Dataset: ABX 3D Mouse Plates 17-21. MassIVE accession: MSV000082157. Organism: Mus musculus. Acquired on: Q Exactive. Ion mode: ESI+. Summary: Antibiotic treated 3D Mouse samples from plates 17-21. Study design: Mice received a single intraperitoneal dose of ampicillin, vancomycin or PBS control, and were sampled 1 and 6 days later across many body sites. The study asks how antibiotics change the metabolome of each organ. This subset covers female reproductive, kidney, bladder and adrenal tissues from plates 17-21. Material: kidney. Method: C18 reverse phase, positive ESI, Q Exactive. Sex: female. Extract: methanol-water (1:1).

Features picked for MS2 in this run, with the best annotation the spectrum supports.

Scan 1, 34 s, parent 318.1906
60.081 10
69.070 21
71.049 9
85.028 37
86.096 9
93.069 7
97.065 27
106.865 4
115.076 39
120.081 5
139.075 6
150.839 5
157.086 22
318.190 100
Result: Level 3: CAR 8:1;O2 | C15H27NO6 | [M+H]+. Only the carbons, unsaturation and extra oxygens of the chain are known.
Peak assignments: 318.190: C15H28NO6+ precursor | 157.086: C8H13O3+ (loss of C7H15NO3) | 139.075: C8H11O2+ (loss of C7H17NO4) | 120.081: C8H10N+ (loss of C7H18O6) | 115.076: C6H11O2+ | 97.065: C6H9O+ | 93.069: C7H9+ | 86.096: C5H12N+ | 85.028: C4H5O2+ | 71.049: C4H7O+ | 69.070: C5H9+ | 60.081: C3H10N+

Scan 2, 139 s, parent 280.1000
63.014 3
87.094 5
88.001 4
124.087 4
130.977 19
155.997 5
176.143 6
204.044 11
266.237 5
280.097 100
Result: No annotation.

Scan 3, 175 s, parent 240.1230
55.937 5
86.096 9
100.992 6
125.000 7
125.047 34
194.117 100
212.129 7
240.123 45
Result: C12H18NO4+; most likely C12H17NO4 as [M+H]+. No structure assigned.
Candidates for C12H17NO4 [M+H]+, with the chance of each: CC(C)CC(Nc1ccc(O)c(O)c1)C(=O)O (in silico) (0.16) | none of these (0.84)
Peak assignments: 240.123: C12H18NO4+ precursor | 212.129: C11H18NO3+ (loss of CO) | 194.117: C11H16NO2+ (loss of CH2O2) | 125.047: C6H7NO2+• | 86.096: C5H12N+ (loss of C7H6O4)

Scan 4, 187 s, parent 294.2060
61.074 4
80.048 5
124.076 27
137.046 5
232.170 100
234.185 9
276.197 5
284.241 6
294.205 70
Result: C17H28NO3+; most likely C17H27NO3 as [M+H]+. No structure assigned.
Peak assignments: 294.205: C17H28NO3+ precursor | 234.185: C15H24NO+ (loss of C2H4O2) | 232.170: C15H22NO+ (loss of C2H6O2) | 124.076: C7H10NO+ (loss of C10H18O2)

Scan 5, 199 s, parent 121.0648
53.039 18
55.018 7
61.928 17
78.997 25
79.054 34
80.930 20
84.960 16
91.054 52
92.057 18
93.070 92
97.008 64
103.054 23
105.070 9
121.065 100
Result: Composition C8H9O+; not identified further.
Peak assignments: 121.065: C8H9O+ precursor | 103.054: C8H7+ (loss of H2O) | 93.070: C7H9+ (loss of CO) | 91.054: C7H7+ (loss of CH2O) | 79.054: C6H7+ (loss of C2H2O) | 55.018: C3H3O+ (loss of C5H6) | 53.039: C4H5+ (loss of C4H4O)

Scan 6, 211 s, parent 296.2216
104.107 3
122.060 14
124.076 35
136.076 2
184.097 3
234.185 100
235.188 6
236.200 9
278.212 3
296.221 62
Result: Best ion formula, uncertain: C17H30NO3+.
Peak assignments: 296.221: C17H30NO3+ precursor | 236.200: C15H26NO+ (loss of C2H4O2) | 234.185: C15H24NO+ (loss of C2H6O2) | 124.076: C7H10NO+ (loss of C10H20O2) | 122.060: C7H8NO+ (loss of C10H22O2)

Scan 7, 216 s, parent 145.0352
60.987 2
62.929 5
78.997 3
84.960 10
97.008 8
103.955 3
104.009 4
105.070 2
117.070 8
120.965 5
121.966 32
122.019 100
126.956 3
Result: No confident match or formula.

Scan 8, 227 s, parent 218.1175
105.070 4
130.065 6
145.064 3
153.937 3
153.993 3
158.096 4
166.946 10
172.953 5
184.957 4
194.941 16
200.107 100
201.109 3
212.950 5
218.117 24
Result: C13H16NO2+; most likely C13H15NO2 as [M+H]+. No structure assigned.
Candidates for C13H15NO2 [M+H]+, with the chance of each: 4-(1H-indol-3-yl)-3-methylbutanoic acid, CC(CC(=O)O)Cc1c[nH]c2ccccc12 (0.46) | 3-hydroxy-5-(1H-indol-3-yl)pentan-2-one, CC(=O)C(O)CCc1c[nH]c2ccccc12 (0.12) | CCC(=O)C(O)Cc1c[nH]c2ccccc12 (in silico) (0.04) | 1-hydroxy-1-(1H-indol-3-yl)-3-methylbutan-2-one, CC(C)C(=O)C(O)c1c[nH]c2ccccc12 (0.03) | none of these (0.35)
Peak assignments: 218.117: C13H16NO2+ precursor | 200.107: C13H14NO+ (loss of H2O) | 130.065: C9H8N+ (loss of C4H8O2)

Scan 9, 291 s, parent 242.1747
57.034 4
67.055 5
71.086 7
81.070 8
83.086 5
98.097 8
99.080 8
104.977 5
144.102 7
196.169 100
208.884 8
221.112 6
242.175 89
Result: C13H24NO3+; most likely C13H23NO3 as [M+H]+. No structure assigned.
Peak assignments: 242.175: C13H24NO3+ precursor | 196.169: C12H22NO+ (loss of CH2O2) | 144.102: C7H14NO2+ (loss of C6H10O) | 99.080: C6H11O+ (loss of C7H13NO2) | 98.097: C6H12N+ (loss of C7H12O3) | 83.086: C6H11+ (loss of C7H13NO3) | 81.070: C6H9+ (loss of C7H15NO3) | 71.086: C5H11+ (loss of C8H13NO3) | 67.055: C5H7+ (loss of C8H17NO3)

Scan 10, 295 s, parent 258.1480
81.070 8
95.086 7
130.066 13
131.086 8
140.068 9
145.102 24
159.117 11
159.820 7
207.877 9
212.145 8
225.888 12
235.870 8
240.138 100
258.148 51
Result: Composition C16H20NO2+; not identified further.
Peak assignments: 258.148: C16H20NO2+ precursor | 240.138: C16H18NO+ (loss of H2O) | 159.117: C12H15+ (loss of C4H5NO2) | 145.102: C11H13+ (loss of C5H7NO2) | 131.086: C10H11+ (loss of C6H9NO2) | 130.066: C9H8N+ (loss of C7H12O2) | 95.086: C7H11+ (loss of C9H9NO2) | 81.070: C6H9+ (loss of C10H11NO2)

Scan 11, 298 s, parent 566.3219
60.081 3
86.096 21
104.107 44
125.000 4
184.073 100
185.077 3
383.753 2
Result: Composition C28H50NNaO7P+; not identified further.
Peak assignments: 104.107: C5H14NO+ | 86.096: C5H12N+

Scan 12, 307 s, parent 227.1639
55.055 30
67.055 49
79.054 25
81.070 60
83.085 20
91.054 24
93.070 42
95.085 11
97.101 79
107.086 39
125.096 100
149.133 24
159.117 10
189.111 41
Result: Level 3: related to the [M+H-H2O]+ ion of Dodecanedioic acid, O=C(O)CCCCCCCCCCC(=O)O, with +CH2 (+14.0157 Da). That gives C13H23O3+. Treat the relationship as a lead only.
Peak assignments: 159.117: C12H15+ (loss of CH8O3) | 149.133: C11H17+ (loss of C2H6O3) | 125.096: C8H13O+ (loss of C5H10O2) | 107.086: C8H11+ (loss of C5H12O3) | 97.101: C7H13+ (loss of C6H10O3) | 95.085: C7H11+ (loss of C6H12O3) | 93.070: C7H9+ (loss of C6H14O3) | 91.054: C7H7+ (loss of C6H16O3) | 83.085: C6H11+ (loss of C7H12O3) | 81.070: C6H9+ (loss of C7H14O3) | 79.054: C6H7+ (loss of C7H16O3) | 67.055: C5H7+ (loss of C8H16O3) | 55.055: C4H7+ (loss of C9H16O3)

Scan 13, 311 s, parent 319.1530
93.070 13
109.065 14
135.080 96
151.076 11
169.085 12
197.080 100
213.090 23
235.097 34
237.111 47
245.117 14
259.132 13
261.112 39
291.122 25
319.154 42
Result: C18H23O5+; most likely C18H22O5 as [M+H]+. No structure assigned.
Peak assignments: 319.154: C18H23O5+ precursor | 291.122: C16H19O5+ (loss of C2H4) | 261.112: C15H17O4+ (loss of C3H6O) | 259.132: C16H19O3+ (loss of C2H4O2) | 245.117: C15H17O3+ (loss of C3H6O2) | 237.111: C13H17O4+ (loss of C5H6O) | 235.097: C13H15O4+ (loss of C5H8O) | 213.090: C14H13O2+ (loss of C4H10O3) | 197.080: C10H13O4+ (loss of C8H10O) | 169.085: C9H13O3+ (loss of C9H10O2) | 135.080: C9H11O+ (loss of C9H12O4) | 109.065: C7H9O+ | 93.070: C7H9+

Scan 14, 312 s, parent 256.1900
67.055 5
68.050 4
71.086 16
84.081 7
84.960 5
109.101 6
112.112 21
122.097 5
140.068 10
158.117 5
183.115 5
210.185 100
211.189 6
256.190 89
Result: C14H26NO3+; most likely C14H25NO3 as [M+H]+. No structure assigned.
Peak assignments: 256.190: C14H26NO3+ precursor | 210.185: C13H24NO+ (loss of CH2O2) | 158.117: C8H16NO2+ (loss of C6H10O) | 122.097: C8H12N+ (loss of C6H14O3) | 112.112: C7H14N+ (loss of C7H12O3) | 109.101: C8H13+ (loss of C6H13NO3) | 84.081: C5H10N+ (loss of C9H16O3) | 71.086: C5H11+ (loss of C9H15NO3) | 67.055: C5H7+ (loss of C9H19NO3)

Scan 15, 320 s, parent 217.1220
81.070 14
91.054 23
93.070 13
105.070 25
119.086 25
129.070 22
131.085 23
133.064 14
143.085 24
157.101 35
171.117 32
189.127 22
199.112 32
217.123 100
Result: Composition C14H17O2+; not identified further.
Peak assignments: 217.123: C14H17O2+ precursor | 199.112: C14H15O+ (loss of H2O) | 189.127: C13H17O+ (loss of CO) | 171.117: C13H15+ (loss of CH2O2) | 157.101: C12H13+ (loss of C2H4O2) | 143.085: C11H11+ (loss of C3H6O2) | 133.064: C9H9O+ (loss of C5H8O) | 131.085: C10H11+ (loss of C4H6O2) | 129.070: C10H9+ (loss of C4H8O2) | 119.086: C9H11+ (loss of C5H6O2) | 105.070: C8H9+ (loss of C6H8O2) | 93.070: C7H9+ (loss of C7H8O2) | 91.054: C7H7+ (loss of C7H10O2) | 81.070: C6H9+ (loss of C8H8O2)

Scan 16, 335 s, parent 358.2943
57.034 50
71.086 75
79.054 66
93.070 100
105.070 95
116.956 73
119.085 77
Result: The ion is best explained as C20H40NO4+.
Peak assignments: 119.085: C9H11+ | 105.070: C8H9+ | 93.070: C7H9+ | 79.054: C6H7+ | 71.086: C5H11+ | 57.034: C3H5O+

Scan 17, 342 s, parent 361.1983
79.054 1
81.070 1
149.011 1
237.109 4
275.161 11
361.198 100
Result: C19H30NaO5+; most likely C19H30O5 as [M+Na]+. No structure assigned.
Peak assignments: 361.198: C19H30NaO5+ precursor | 275.161: C15H24NaO3+ (loss of C4H6O2) | 237.109: C11H18NaO4+ (loss of C8H12O) | 81.070: C6H9+ | 79.054: C6H7+

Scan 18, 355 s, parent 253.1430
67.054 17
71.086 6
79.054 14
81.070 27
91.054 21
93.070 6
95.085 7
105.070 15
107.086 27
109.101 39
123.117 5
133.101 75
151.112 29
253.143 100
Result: Composition C14H21O4+; not identified further.
Peak assignments: 253.143: C14H21O4+ precursor | 151.112: C10H15O+ (loss of C4H6O3) | 133.101: C10H13+ (loss of C4H8O4) | 123.117: C9H15+ (loss of C5H6O4) | 109.101: C8H13+ (loss of C6H8O4) | 107.086: C8H11+ (loss of C6H10O4) | 105.070: C8H9+ (loss of C6H12O4) | 95.085: C7H11+ (loss of C7H10O4) | 93.070: C7H9+ (loss of C7H12O4) | 91.054: C7H7+ (loss of C7H14O4) | 81.070: C6H9+ (loss of C8H12O4) | 79.054: C6H7+ (loss of C8H14O4) | 71.086: C5H11+ (loss of C9H10O4) | 67.054: C5H7+ (loss of C9H14O4)

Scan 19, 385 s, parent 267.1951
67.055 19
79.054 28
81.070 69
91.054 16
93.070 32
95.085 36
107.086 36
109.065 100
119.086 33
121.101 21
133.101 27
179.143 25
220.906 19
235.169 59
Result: Composition C16H27O3+; not identified further.
Peak assignments: 235.169: C15H23O2+ (loss of CH4O) | 179.143: C12H19O+ (loss of C4H8O2) | 133.101: C10H13+ (loss of C6H14O3) | 121.101: C9H13+ (loss of C7H14O3) | 119.086: C9H11+ (loss of C7H16O3) | 109.065: C7H9O+ (loss of C9H18O2) | 107.086: C8H11+ (loss of C8H16O3) | 95.085: C7H11+ (loss of C9H16O3) | 93.070: C7H9+ (loss of C9H18O3) | 91.054: C7H7+ (loss of C9H20O3) | 81.070: C6H9+ (loss of C10H18O3) | 79.054: C6H7+ (loss of C10H20O3) | 67.055: C5H7+

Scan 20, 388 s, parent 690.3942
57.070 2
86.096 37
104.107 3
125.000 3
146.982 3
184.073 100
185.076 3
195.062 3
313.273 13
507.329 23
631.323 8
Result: Composition C32H62NNaO11P+; not identified further.
Peak assignments: 631.323: C29H53NaO11P+ (loss of C3H9N) | 507.329: C27H48NaO7+ (loss of C5H14NO4P) | 313.273: C19H37O3+ | 86.096: C5H12N+

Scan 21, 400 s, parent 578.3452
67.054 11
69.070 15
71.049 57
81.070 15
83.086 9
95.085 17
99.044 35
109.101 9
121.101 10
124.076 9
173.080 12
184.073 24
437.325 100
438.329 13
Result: Composition C28H53NO9P+; not identified further.
Peak assignments: 437.325: C26H45O5+ (loss of C2H8NO4P) | 184.073: C5H15NO4P+ | 173.080: C8H13O4+ | 124.076: C7H10NO+ | 121.101: C9H13+ | 109.101: C8H13+ | 99.044: C5H7O2+ | 95.085: C7H11+ | 83.086: C6H11+ | 81.070: C6H9+ | 71.049: C4H7O+ | 69.070: C5H9+ | 67.054: C5H7+

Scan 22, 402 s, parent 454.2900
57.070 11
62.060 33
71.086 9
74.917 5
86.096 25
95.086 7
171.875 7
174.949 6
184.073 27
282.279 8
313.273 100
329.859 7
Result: Composition C21H45NO7P+; not identified further. Likely class: Glycerophospholipids.
Peak assignments: 313.273: C19H37O3+ (loss of C2H8NO4P) | 282.279: C18H36NO+ (loss of C3H9O6P) | 184.073: C5H15NO4P+ | 95.086: C7H11+ | 86.096: C5H12N+ | 71.086: C5H11+ | 62.060: C2H8NO+ | 57.070: C4H9+

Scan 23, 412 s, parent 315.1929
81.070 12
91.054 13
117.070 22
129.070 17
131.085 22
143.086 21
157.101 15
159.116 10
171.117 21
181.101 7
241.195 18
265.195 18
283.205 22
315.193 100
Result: Composition C18H28NaO3+; not identified further. Another ion of the same compound would help confirm this.
Peak assignments: 315.193: C18H28NaO3+ precursor | 241.195: C18H25+ (loss of H3NaO3) | 171.117: C13H15+ (loss of C5H13NaO3) | 159.116: C12H15+ (loss of C6H13NaO3) | 157.101: C12H13+ (loss of C6H15NaO3) | 143.086: C11H11+ (loss of C7H17NaO3) | 131.085: C10H11+ (loss of C8H17NaO3) | 129.070: C10H9+ (loss of C8H19NaO3) | 117.070: C9H9+ (loss of C9H19NaO3) | 91.054: C7H7+ | 81.070: C6H9+

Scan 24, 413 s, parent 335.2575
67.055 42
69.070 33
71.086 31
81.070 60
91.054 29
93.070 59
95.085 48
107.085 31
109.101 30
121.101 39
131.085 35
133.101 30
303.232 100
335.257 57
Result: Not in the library, but it fragments like FA 20:3 offset by +27.9949 = +CO. Ion C21H35O3+, neutral C21H34O3. The formula is firmer than the structure.
Peak assignments: 335.257: C21H35O3+ precursor | 133.101: C10H13+ | 131.085: C10H11+ | 121.101: C9H13+ | 109.101: C8H13+ | 107.085: C8H11+ | 95.085: C7H11+ | 93.070: C7H9+ | 91.054: C7H7+ | 81.070: C6H9+ | 69.070: C5H9+ | 67.055: C5H7+

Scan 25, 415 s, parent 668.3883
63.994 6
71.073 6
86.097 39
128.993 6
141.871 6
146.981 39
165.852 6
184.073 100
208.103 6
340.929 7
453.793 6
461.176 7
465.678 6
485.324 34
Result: Composition C33H60NNaO9P+; not identified further.
Peak assignments: 146.981: C2H5NaO4P+ | 86.097: C5H12N+

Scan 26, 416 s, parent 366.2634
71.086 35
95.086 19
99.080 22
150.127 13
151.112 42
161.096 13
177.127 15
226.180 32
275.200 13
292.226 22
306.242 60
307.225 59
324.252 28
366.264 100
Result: Composition C21H36NO4+; not identified further.
Peak assignments: 366.264: C21H36NO4+ precursor | 324.252: C19H34NO3+ (loss of C2H2O) | 306.242: C19H32NO2+ (loss of C2H4O2) | 292.226: C18H30NO2+ (loss of C3H6O2) | 275.200: C18H27O2+ (loss of C3H9NO2) | 226.180: C13H24NO2+ (loss of C8H12O2) | 177.127: C12H17O+ (loss of C9H19NO3) | 161.096: C11H13O+ | 151.112: C10H15O+ | 150.127: C10H16N+ | 99.080: C6H11O+ | 95.086: C7H11+ | 71.086: C5H11+

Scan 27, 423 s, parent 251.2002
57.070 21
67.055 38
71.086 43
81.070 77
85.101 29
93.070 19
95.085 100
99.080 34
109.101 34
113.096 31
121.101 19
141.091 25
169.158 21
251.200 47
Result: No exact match. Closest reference: FA 20:2;O ([M+H-H2O]+ 307.2632), shifted by -56.0626 (-C4H8). Ion formula C16H27O2+. The formula is firmer than the structure.
Peak assignments: 251.200: C16H27O2+ precursor | 121.101: C9H13+ (loss of C7H14O2) | 113.096: C7H13O+ (loss of C9H14O) | 109.101: C8H13+ (loss of C8H14O2) | 99.080: C6H11O+ (loss of C10H16O) | 95.085: C7H11+ (loss of C9H16O2) | 93.070: C7H9+ (loss of C9H18O2) | 85.101: C6H13+ (loss of C10H14O2) | 81.070: C6H9+ (loss of C10H18O2) | 71.086: C5H11+ (loss of C11H16O2) | 67.055: C5H7+ (loss of C11H20O2) | 57.070: C4H9+ (loss of C12H18O2)

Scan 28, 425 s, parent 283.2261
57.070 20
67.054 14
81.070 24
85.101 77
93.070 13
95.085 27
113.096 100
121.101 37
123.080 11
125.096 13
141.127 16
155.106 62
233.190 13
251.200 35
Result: Composition C17H31O3+; not identified further.
Peak assignments: 251.200: C16H27O2+ (loss of CH4O) | 233.190: C16H25O+ (loss of CH6O2) | 155.106: C9H15O2+ (loss of C8H16O) | 141.127: C9H17O+ (loss of C8H14O2) | 125.096: C8H13O+ (loss of C9H18O2) | 123.080: C8H11O+ (loss of C9H20O2) | 121.101: C9H13+ (loss of C8H18O3) | 113.096: C7H13O+ (loss of C10H18O2) | 95.085: C7H11+ (loss of C10H20O3) | 93.070: C7H9+ (loss of C10H22O3) | 85.101: C6H13+ (loss of C11H18O3) | 81.070: C6H9+ | 67.054: C5H7+ | 57.070: C4H9+

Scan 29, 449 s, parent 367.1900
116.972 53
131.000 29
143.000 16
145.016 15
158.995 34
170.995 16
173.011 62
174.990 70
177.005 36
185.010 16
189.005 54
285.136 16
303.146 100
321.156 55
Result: No confident match or formula.

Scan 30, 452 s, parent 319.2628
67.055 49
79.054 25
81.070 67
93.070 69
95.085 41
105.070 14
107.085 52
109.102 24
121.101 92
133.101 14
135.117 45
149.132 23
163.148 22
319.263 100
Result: Composition C21H35O2+; not identified further.
Peak assignments: 319.263: C21H35O2+ precursor | 163.148: C12H19+ (loss of C9H16O2) | 149.132: C11H17+ (loss of C10H18O2) | 135.117: C10H15+ (loss of C11H20O2) | 133.101: C10H13+ (loss of C11H22O2) | 121.101: C9H13+ (loss of C12H22O2) | 109.102: C8H13+ | 107.085: C8H11+ | 105.070: C8H9+ | 95.085: C7H11+ | 93.070: C7H9+ | 81.070: C6H9+ | 79.054: C6H7+ | 67.055: C5H7+

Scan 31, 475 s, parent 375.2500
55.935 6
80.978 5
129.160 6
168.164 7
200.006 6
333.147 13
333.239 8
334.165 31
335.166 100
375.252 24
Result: Unassigned.

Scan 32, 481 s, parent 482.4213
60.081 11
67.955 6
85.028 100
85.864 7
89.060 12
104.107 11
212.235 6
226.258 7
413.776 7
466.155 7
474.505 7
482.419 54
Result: Composition C29H56NO4+; not identified further.
Peak assignments: 482.419: C29H56NO4+ precursor | 104.107: C5H14NO+ | 85.028: C4H5O2+ | 60.081: C3H10N+

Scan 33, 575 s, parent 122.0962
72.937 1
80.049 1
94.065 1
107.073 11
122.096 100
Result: C8H12N+; most likely C8H11N as [M+H]+. No structure assigned.
Candidates for C8H11N [M+H]+, with the chance of each: N,N-Dimethylaniline, CN(C)c1ccccc1 (0.44) | 6-methyl-2,3,3a,4-tetrahydrocyclopenta[b]pyrrole, CC1=CCC2CCN=C12 (0.05) | 2,4,6-Trimethylpyridine, Cc1cc(C)nc(C)c1 (0.03) | none of these (0.48)
Peak assignments: 122.096: C8H12N+ precursor | 107.073: C7H9N+• | 94.065: C6H8N+ (loss of C2H4) | 80.049: C5H6N+ (loss of C3H6)
